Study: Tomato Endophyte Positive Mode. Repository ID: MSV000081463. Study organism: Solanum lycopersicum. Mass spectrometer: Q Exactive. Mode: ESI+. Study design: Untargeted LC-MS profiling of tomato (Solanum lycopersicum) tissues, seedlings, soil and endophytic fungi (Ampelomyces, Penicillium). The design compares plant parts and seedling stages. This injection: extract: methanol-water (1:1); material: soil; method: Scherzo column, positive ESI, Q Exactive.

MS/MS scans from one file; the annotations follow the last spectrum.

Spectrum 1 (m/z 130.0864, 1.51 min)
84.045 100 C4H6NO+ (loss of C2H6O)
84.081 26 C5H10N+ (loss of CH2O2)
102.055 1
125.961 1
130.086 10 C6H12NO2+ precursor
Spectrum 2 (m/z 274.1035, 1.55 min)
70.029 4
76.040 1
95.061 3
107.060 5 C6H7N2+ (loss of C4H9NO6)
108.045 3
123.055 3
125.071 40 C6H9N2O+ (loss of C4H7NO5)
135.055 3
141.066 3
145.061 7 C5H9N2O3+ (loss of C5H7NO3)
153.066 11 C7H9N2O2+ (loss of C3H7NO4)
169.061 72 C7H9N2O3+ (loss of C3H7NO3)
171.077 31 C7H11N2O3+ (loss of C3H5NO3)
178.050 1
181.061 11 C8H9N2O3+ (loss of C2H7NO3)
199.072 100 C8H11N2O4+ (loss of C2H5NO2)
228.099 3
274.104 45 C10H16N3O6+ precursor
Spectrum 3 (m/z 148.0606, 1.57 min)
84.045 100 C4H6NO+ (loss of CH2O2 + H2O)
85.029 2
102.055 25 C4H8NO2+ (loss of CH2O2)
130.029 1
130.050 18 C5H8NO3+ (loss of H2O)
148.060 4 C5H10NO4+ precursor
Spectrum 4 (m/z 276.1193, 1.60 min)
84.045 71 C4H6NO+ (loss of C6H12N2O5)
85.029 2
101.071 9 C4H9N2O+ (loss of C6H9NO5)
102.055 5 C4H8NO2+ (loss of C6H10N2O4)
130.050 100 C5H8NO3+ (loss of C5H10N2O3)
131.951 2
144.959 2
147.077 55 C5H11N2O3+ (loss of C5H7NO3)
168.066 6 C8H10NO3+ (loss of C2H8N2O3)
169.966 2
173.961 4
195.077 2 C9H11N2O3+ (loss of CH7NO3)
196.061 3 C9H10NO4+ (loss of CH8N2O2)
213.087 3 C9H13N2O4+ (loss of CH5NO2)
241.082 2 C10H13N2O5+ (loss of H2O + NH3)
242.066 2
259.092 2 C10H15N2O6+ (loss of NH3)
276.116 7 C10H18N3O6+ precursor
Spectrum 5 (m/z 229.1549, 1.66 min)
70.065 16 C4H8N+ (loss of C7H13NO3)
73.029 1
85.028 1
86.097 1 C5H12N+ (loss of C6H9NO3)
97.029 1
98.975 1
114.055 3 C5H8NO2+ (loss of C6H13NO)
114.091 1
116.071 1 C5H10NO2+ (loss of C6H11NO)
116.986 1
119.018 1
124.076 3 C7H10NO+ (loss of C4H11NO2)
126.092 1
128.023 1
142.087 26 C7H12NO2+ (loss of C4H9NO)
170.081 1 C8H12NO3+ (loss of C3H9N)
182.978 1
229.155 100 C11H21N2O3+ precursor

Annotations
1 (130.0864): The ion is C6H12NO2+. May be an in-source fragment.
2 (274.1035): Likely formula C10H15N3O6 ([M+H]+, ion C10H16N3O6+).
3 (148.0606): The ion is C5H10NO4+. Likely class: Carboxylic acids and derivatives.
4 (276.1193): gamma-Glutamylglutamine, C10H17N3O6, [M+H]+, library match (level 2). SMILES NC(=O)CCC(NC(=O)CCC(N)C(=O)O)C(=O)O Ambiguous: Glu-Gln (NC(=O)CCC(NC(=O)C(N)CCC(=O)O)C(=O)O) fits too.
5 (229.1549): The ion is C11H21N2O3+. Estimated probability 0.96.
Possible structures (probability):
  Tmap, CC(C(=O)N1CCCC1C(=O)[O-])[N+](C)(C)C as [M]+ (0.27)
  C[N+](C)(C)CCC(=O)N1CCCC1C(=O)O as [M]+ (in silico) (0.05)
  something else (0.68)
